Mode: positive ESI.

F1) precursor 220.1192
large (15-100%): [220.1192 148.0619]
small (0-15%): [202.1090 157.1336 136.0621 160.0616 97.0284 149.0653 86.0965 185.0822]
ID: Composition C10H14N5O+; not identified further. Likely class: Imidazopyrimidines. (p = 1.00). Observed at 16 s.
Peak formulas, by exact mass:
- 136.0621 = C5H6N5+ (C5H8O lost)
- 148.0619 = C6H6N5+ (C4H8O lost)
- 160.0616 = C7H6N5+ (C3H8O lost)
- 185.0822 = C10H9N4+ (H2O + NH3 lost)
- 202.1090 = C10H12N5+ (H2O lost)
- 220.1192 = C10H14N5O+ (precursor)

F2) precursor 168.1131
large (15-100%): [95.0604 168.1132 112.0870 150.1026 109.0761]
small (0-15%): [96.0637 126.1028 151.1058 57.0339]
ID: Level 2: C8H13N3O | [M+H]+ | CCC(=O)NCCc1c[nH]cn1. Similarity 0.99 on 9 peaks. Observed at 16 s.
Peak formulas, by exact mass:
- 57.0339 = C3H5O+ (C5H9N3 lost)
- 95.0604 = C5H7N2+ (*CCc1c[nH]cn1)
- 109.0761 = C6H9N2+ (C2H5NO lost)
- 112.0870 = C5H10N3+ (*NCCc1c[nH]cn1)
- 126.1028 = C6H12N3+ (C2H2O lost)
- 150.1026 = C8H12N3+ (H2O lost)
- 168.1132 = C8H14N3O+ (precursor)

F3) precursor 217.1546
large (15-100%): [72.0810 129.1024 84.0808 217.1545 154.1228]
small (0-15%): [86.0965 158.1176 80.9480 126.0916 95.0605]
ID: Ion C10H21N2O3+, likely [M+H]+ of C10H20N2O3; structure open. Likely class: Carboxylic acids and derivatives. (p = 0.93). Observed at 26 s.
Peak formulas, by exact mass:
- 72.0810 = C4H10N+ (C6H11NO3 lost)
- 84.0808 = C5H10N+ (C5H11NO3 lost)
- 86.0965 = C5H12N+ (C5H9NO3 lost)
- 95.0605 = C5H7N2+ (C5H14O3 lost)
- 126.0916 = C7H12NO+ (C3H9NO2 lost)
- 129.1024 = C6H13N2O+ (C4H8O2 lost)
- 154.1228 = C9H16NO+ (CH5NO2 lost)
- 158.1176 = C8H16NO2+ (C2H5NO lost)
- 217.1545 = C10H21N2O3+ (precursor)

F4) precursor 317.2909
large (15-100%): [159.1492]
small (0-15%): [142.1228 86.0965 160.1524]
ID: Composition C16H37N4O2+; not identified further. (p = 0.99). Observed at 21 s.
Peak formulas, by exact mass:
- 86.0965 = C5H12N+
- 142.1228 = C8H16NO+ (C8H21N3O lost)
- 159.1492 = C8H19N2O+ (C8H18N2O lost)

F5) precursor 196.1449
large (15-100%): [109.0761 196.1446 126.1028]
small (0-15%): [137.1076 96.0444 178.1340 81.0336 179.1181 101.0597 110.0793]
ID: Ion formula probably C10H18N3O+. (p = 0.80). Observed at 26 s.
Peak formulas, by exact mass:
- 81.0336 = C5H5O+ (C5H13N3 lost)
- 96.0444 = C5H6NO+ (C5H12N2 lost)
- 109.0761 = C6H9N2+ (C4H9NO lost)
- 126.1028 = C6H12N3+ (C4H6O lost)
- 137.1076 = C8H13N2+ (C2H5NO lost)
- 178.1340 = C10H16N3+ (H2O lost)
- 179.1181 = C10H15N2O+ (NH3 lost)
- 196.1446 = C10H18N3O+ (precursor)

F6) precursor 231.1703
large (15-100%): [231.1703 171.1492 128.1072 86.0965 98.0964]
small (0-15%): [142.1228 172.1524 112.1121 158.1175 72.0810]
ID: Ion C11H23N2O3+, likely [M+H]+ of C11H22N2O3; structure open. (p = 0.94). Observed at 26 s.
Peak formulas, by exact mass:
- 72.0810 = C4H10N+ (C7H13NO3 lost)
- 86.0965 = C5H12N+ (C6H11NO3 lost)
- 98.0964 = C6H12N+ (C5H11NO3 lost)
- 112.1121 = C7H14N+ (C4H9NO3 lost)
- 128.1072 = C7H14NO+ (C4H9NO2 lost)
- 142.1228 = C8H16NO+ (C3H7NO2 lost)
- 158.1175 = C8H16NO2+ (C3H7NO lost)
- 171.1492 = C9H19N2O+ (C2H4O2 lost)
- 231.1703 = C11H23N2O3+ (precursor)

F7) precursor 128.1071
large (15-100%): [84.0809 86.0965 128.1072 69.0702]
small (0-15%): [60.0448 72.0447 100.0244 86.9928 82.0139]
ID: Composition C7H14NO+; not identified further. (p = 0.97). Observed at 16 s.
Peak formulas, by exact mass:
- 60.0448 = C2H6NO+ (C5H8 lost)
- 69.0702 = C5H9+ (C2H5NO lost)
- 72.0447 = C3H6NO+ (C4H8 lost)
- 84.0809 = C5H10N+ (C2H4O lost)
- 86.0965 = C5H12N+ (C2H2O lost)
- 128.1072 = C7H14NO+ (precursor)

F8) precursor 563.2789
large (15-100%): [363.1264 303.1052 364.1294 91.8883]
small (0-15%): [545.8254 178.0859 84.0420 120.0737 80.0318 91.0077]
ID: No confident match or formula. Observed at 27 s.

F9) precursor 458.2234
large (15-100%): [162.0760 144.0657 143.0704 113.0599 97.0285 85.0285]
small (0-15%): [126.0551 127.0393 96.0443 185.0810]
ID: Ion formula probably C18H36NO12+. (p = 0.81). Observed at 22 s.
Peak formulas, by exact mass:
- 85.0285 = C4H5O2+
- 96.0443 = C5H6NO+
- 97.0285 = C5H5O2+
- 113.0599 = C6H9O2+
- 126.0551 = C6H8NO2+
- 127.0393 = C6H7O3+
- 143.0704 = C7H11O3+
- 144.0657 = C6H10NO3+
- 162.0760 = C6H12NO4+
- 185.0810 = C9H13O4+

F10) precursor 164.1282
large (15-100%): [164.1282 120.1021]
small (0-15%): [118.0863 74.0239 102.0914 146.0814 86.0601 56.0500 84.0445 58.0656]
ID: Composition C7H18NO3+; not identified further. (p = 0.99). Observed at 15 s.
Peak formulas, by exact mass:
- 56.0500 = C3H6N+ (C4H12O3 lost)
- 58.0656 = C3H8N+ (C4H10O3 lost)
- 74.0239 = C2H4NO2+ (C5H14O lost)
- 84.0445 = C4H6NO+ (C3H12O2 lost)
- 86.0601 = C4H8NO+ (C3H10O2 lost)
- 102.0914 = C5H12NO+ (C2H6O2 lost)
- 118.0863 = C5H12NO2+ (C2H6O lost)
- 120.1021 = C5H14NO2+ (C2H4O lost)
- 164.1282 = C7H18NO3+ (precursor)
Chance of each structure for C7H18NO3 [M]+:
- tris(2-hydroxyethyl)-methylazanium, C[N+](CCO)(CCO)CCO: 40%
- other: 60%

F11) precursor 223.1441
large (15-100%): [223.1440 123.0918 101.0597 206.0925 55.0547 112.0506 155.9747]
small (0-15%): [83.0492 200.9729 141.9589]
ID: Composition C12H19N2O2+; not identified further. (p = 0.96). Observed at 26 s.
Peak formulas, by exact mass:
- 55.0547 = C4H7+ (C8H12N2O2 lost)
- 83.0492 = C5H7O+ (C7H12N2O lost)
- 101.0597 = C5H9O2+ (C7H10N2 lost)
- 123.0918 = C7H11N2+ (C5H8O2 lost)
- 223.1440 = C12H19N2O2+ (precursor)

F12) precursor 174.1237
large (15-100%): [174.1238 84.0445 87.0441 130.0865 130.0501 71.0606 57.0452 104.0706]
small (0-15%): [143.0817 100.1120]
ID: Ion C7H16N3O2+, likely [M+H]+ of C7H15N3O2; structure open. (p = 0.93). Observed at 21 s.
Peak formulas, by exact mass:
- 57.0452 = C2H5N2+ (C5H11NO2 lost)
- 71.0606 = C3H7N2+ (C4H9NO2 lost)
- 84.0445 = C4H6NO+ (C3H10N2O lost)
- 87.0441 = C4H7O2+ (C3H9N3 lost)
- 100.1120 = C6H14N+ (CH2N2O2 lost)
- 104.0706 = C4H10NO2+ (C3H6N2 lost)
- 130.0865 = C6H12NO2+ (CH4N2 lost)
- 143.0817 = C6H11N2O2+ (CH5N lost)
- 174.1238 = C7H16N3O2+ (precursor)
Chance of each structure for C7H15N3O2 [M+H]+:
- CN=C(NC)NCCCC(=O)O (in silico): 21%
- other: 79%

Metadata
Species: Homo sapiens
MS platform: Q Exactive
Run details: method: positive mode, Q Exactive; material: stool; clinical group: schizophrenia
Dataset: Schizophrenia and aging study
